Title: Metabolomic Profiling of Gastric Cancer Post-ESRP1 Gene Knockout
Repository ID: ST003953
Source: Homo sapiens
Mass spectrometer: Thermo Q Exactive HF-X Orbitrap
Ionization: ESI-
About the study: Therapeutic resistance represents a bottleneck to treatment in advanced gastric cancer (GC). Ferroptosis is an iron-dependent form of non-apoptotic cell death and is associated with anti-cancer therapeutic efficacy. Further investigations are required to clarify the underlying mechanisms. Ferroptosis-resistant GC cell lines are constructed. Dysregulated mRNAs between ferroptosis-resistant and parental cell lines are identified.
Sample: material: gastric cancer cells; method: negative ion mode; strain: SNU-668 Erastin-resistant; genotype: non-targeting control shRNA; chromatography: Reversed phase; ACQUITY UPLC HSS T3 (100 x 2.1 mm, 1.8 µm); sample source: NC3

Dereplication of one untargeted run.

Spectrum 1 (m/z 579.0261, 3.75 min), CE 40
peak 78.9580 100 [O3P-], peak 96.9685 15 [H2O4P-],
peak 111.0186 18 [C4H3N2O2-], peak 132.1224 12,
peak 158.9246 88, peak 254.9914 19,
peak 282.0820 12, peak 323.0313 23 [C14H12O7P-],
peak 402.9916 66 [C9H13N2O12P2-], peak 579.0328 49
Annotation: [M-H]- of Uridine 5'-diphosphoglucuronic acid (C15H22N2O18P2); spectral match. O=C(O)C1OC(OP(=O)(O)OP(=O)(O)OCC2OC(n3ccc(O)nc3=O)C(O)C2O)C(O)C(O)C1O Stereochemistry is not determined.

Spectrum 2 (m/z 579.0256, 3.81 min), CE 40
peak 78.9579 100 [O3P-], peak 96.9686 22 [H2O4P-],
peak 111.0189 32 [C4H3N2O2-], peak 158.9247 75,
peak 158.9496 14, peak 191.9799 12,
peak 254.9895 14 [C6H8O9P-], peak 272.9529 16,
peak 323.0287 34 [C7H17O10P2-], peak 402.9980 65,
peak 579.0242 51 [C15H21N2O18P2- (precursor)]
Annotation: [M-H]- of Uridine 5'-diphosphoglucuronic acid (C15H22N2O18P2); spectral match. O=C(O)C1OC(OP(=O)(O)OP(=O)(O)OCC2OC(n3ccc(O)nc3=O)C(O)C2O)C(O)C(O)C1O Regioisomers cannot be ruled out by MS2.

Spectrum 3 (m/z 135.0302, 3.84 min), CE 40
peak 92.0244 72 [C4H2N3- loss of HNCO], peak 99.9251 6,
peak 135.0299 100 [C5H3N4O- (precursor)]
Annotation: Ion formula C5H3N4O-; adduct and structure open.

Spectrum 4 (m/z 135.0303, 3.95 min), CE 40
peak 92.0242 76 [C4H2N3- loss of HNCO], peak 99.9245 10,
peak 135.0294 100 [C5H3N4O- (precursor)]
Annotation: Ion formula C5H3N4O-; adduct and structure open.

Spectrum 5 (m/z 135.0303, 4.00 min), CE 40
peak 54.0205 4, peak 66.0094 6,
peak 92.0243 83 [C4H2N3- loss of HNCO], peak 99.9253 8,
peak 135.0300 100 [C5H3N4O- (precursor)]
Annotation: Ion formula C5H3N4O-; adduct and structure open.

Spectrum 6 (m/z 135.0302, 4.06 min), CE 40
peak 58.9760 5, peak 65.0134 5 [C3HN2- loss of C2H2N2O],
peak 92.0243 75 [C4H2N3- loss of HNCO], peak 99.9247 7,
peak 135.0296 100 [C5H3N4O- (precursor)]
Annotation: Ion formula C5H3N4O-; adduct and structure open.

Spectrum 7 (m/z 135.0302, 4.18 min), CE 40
peak 92.0244 80 [C4H2N3- loss of HNCO], peak 99.9247 9,
peak 135.0294 100 [C5H3N4O- (precursor)]
Annotation: Ion formula C5H3N4O-; adduct and structure open.

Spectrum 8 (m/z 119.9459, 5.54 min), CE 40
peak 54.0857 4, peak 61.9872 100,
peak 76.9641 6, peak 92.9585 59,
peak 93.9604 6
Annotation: Not annotated.

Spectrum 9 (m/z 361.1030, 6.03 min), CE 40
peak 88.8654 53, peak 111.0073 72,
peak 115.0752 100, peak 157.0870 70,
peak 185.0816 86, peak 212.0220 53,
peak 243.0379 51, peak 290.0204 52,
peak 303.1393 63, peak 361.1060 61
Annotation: Unknown.

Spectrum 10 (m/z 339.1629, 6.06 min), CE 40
peak 92.9259 2, peak 100.0732 2,
peak 160.8390 3, peak 162.8369 4,
peak 170.0003 4, peak 183.0113 70 [C8H7O3S-],
peak 184.0166 11, peak 197.0238 2,
peak 199.0031 2, peak 339.1600 100 [C18H27O4S- (precursor)]
Annotation: C18H27O4S-; most likely C18H28O4S as [M-H]-. No structure assigned. Likely class: Benzene and substituted derivatives.

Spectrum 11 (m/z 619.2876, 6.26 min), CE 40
peak 64.0048 4, peak 78.9579 44 [O3P-],
peak 96.9680 9 [H2O4P-], peak 152.9948 71 [C3H6O5P-],
peak 223.0016 8, peak 241.0110 27 [C6H10O8P-],
peak 259.2423 3 [C19H31-], peak 303.2322 17,
peak 304.2364 4, peak 305.2485 12,
peak 315.0471 10 [C9H16O10P-], peak 619.2885 100 [C29H48O12P- (precursor)]
Annotation: Lipid: LPI 20:4 (C29H49O12P, [M-H]-).

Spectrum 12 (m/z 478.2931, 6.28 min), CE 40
peak 78.9580 8 [O3P-], peak 140.0108 3,
peak 164.8333 1, peak 168.0423 1,
peak 196.0374 2, peak 214.0480 2,
peak 224.0681 2, peak 253.2166 33 [C16H29O2-],
peak 254.2199 5, peak 255.2303 2,
peak 281.2481 100, peak 282.2514 16,
peak 478.2930 30 [C23H45NO7P- (precursor)]
Annotation: [M-H]- of LPE 18:1, C23H46NO7P (rule-based lipid annotation).

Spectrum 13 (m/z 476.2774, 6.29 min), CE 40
peak 78.9579 13 [O3P-], peak 92.9264 4,
peak 140.0107 4 [C2H7NO4P-], peak 162.8397 7,
peak 196.0379 5, peak 214.0466 5 [C5H13NO6P-],
peak 253.2173 23, peak 279.2323 60,
peak 280.2366 11, peak 281.2481 100,
peak 281.3192 3, peak 476.2804 25 [C23H43NO7P- (precursor)]
Annotation: lysophosphatidylethanolamine; LPE 18:2; C23H44NO7P; [M-H]-.

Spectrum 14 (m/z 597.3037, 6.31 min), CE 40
peak 78.9579 37 [O3P-], peak 94.9237 2,
peak 96.9210 2, peak 96.9684 8 [H2O4P-],
peak 152.9947 59 [C3H6O5P-], peak 212.1776 4,
peak 212.2209 7, peak 223.0000 4 [C6H8O7P-],
peak 241.0110 19 [C6H10O8P-], peak 281.2482 53,
peak 282.2513 9, peak 303.1224 6 [C17H19O5-],
peak 315.0458 8 [C9H16O10P-], peak 597.3038 100 [C27H50O12P- (precursor)]
Annotation: Fragments are those of a lysophosphatidylinositol. Mass fits LPI 18:1, C27H51O12P, as [M-H]-.

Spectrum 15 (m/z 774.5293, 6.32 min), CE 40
peak 78.9577 13 [O3P-], peak 80.1105 2,
peak 168.0443 4, peak 170.7905 2,
peak 214.8018 4, peak 253.1678 1,
peak 253.2168 100, peak 254.2216 15,
peak 281.2480 20, peak 282.2534 10,
peak 303.1036 4, peak 305.3770 2,
peak 573.4779 3, peak 714.5044 45 [C39H73NO8P- loss of C2H4O2],
peak 715.5153 18, peak 774.5325 9 [C41H77NO10P- (precursor)]
Annotation: Head-group and chain ions give phosphatidylcholine: PC 16:1_16:1, C40H76NO8P, [M+HCOO]-. Double-bond positions are not determined.

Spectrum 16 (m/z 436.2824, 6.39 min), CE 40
peak 78.9579 68 [O3P-], peak 122.0002 3 [C2H5NO3P-],
peak 137.0002 1, peak 140.0108 23 [C2H7NO4P-],
peak 140.0354 1, peak 152.9949 5 [C3H6O5P-],
peak 166.0268 1, peak 196.0373 26 [C5H11NO5P-],
peak 197.0415 1, peak 235.2057 1,
peak 237.2212 2, peak 239.2375 25,
peak 240.2406 4, peak 375.2287 2,
peak 376.2359 1, peak 436.2823 100 [C21H43NO6P- (precursor)]
Annotation: Ion formula C21H43NO6P-; adduct and structure open.

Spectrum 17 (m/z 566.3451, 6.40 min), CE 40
peak 78.9576 11 [O3P-], peak 152.9948 3,
peak 224.0682 6 [C7H15NO5P-], peak 242.0772 3,
peak 281.2484 100, peak 281.3191 6 [C20H41-],
peak 282.2516 19, peak 303.0726 11,
peak 506.3242 80, peak 506.4970 4,
peak 507.3274 19, peak 509.2928 8,
peak 519.3949 3
Annotation: lysophosphatidylcholine; LPC 18:1; C26H52NO7P; [M+HCOO]-.

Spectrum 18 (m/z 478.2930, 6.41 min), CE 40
peak 66.9769 2, peak 78.9580 23 [O3P-],
peak 94.9231 2, peak 137.9094 2,
peak 140.0109 7 [C2H7NO4P-], peak 149.0308 2,
peak 152.9945 3, peak 196.0364 10 [C5H11NO5P-],
peak 214.0493 2, peak 224.0676 3,
peak 253.2175 17, peak 255.2329 36,
peak 281.2483 100, peak 281.3110 2,
peak 282.2522 17, peak 283.2640 54,
peak 303.0784 2, peak 478.2923 45 [C23H45NO7P- (precursor)]
Annotation: Lipid: LPE 18:1 (C23H46NO7P, [M-H]-). The chain is known only by its carbons and double bonds.

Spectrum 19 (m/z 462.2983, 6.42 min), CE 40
peak 78.9580 82 [O3P-], peak 94.9230 4,
peak 110.8796 3, peak 121.9992 2,
peak 140.0105 27 [C2H7NO4P-], peak 152.9940 5 [C3H6O5P-],
peak 160.8395 4, peak 183.0524 6,
peak 196.0384 26, peak 239.2406 3,
peak 265.2545 14, peak 445.8466 3,
peak 462.2985 100 [C23H45NO6P- (precursor)]
Annotation: C23H45NO6P-; most likely C23H46NO6P as [M-H]-. No structure assigned.

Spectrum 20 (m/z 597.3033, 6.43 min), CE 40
peak 78.9576 32 [O3P-], peak 94.9234 4,
peak 96.9688 6 [H2O4P-], peak 152.9946 48 [C3H6O5P-],
peak 241.0117 22, peak 281.1821 5,
peak 281.2479 53, peak 282.2525 8,
peak 283.2638 4, peak 286.2918 3,
peak 303.0919 6, peak 315.0464 6 [C9H16O10P-],
peak 597.3028 100 [C27H50O12P- (precursor)]
Annotation: [M-H]- of LPI 18:1, C27H51O12P (rule-based lipid annotation).
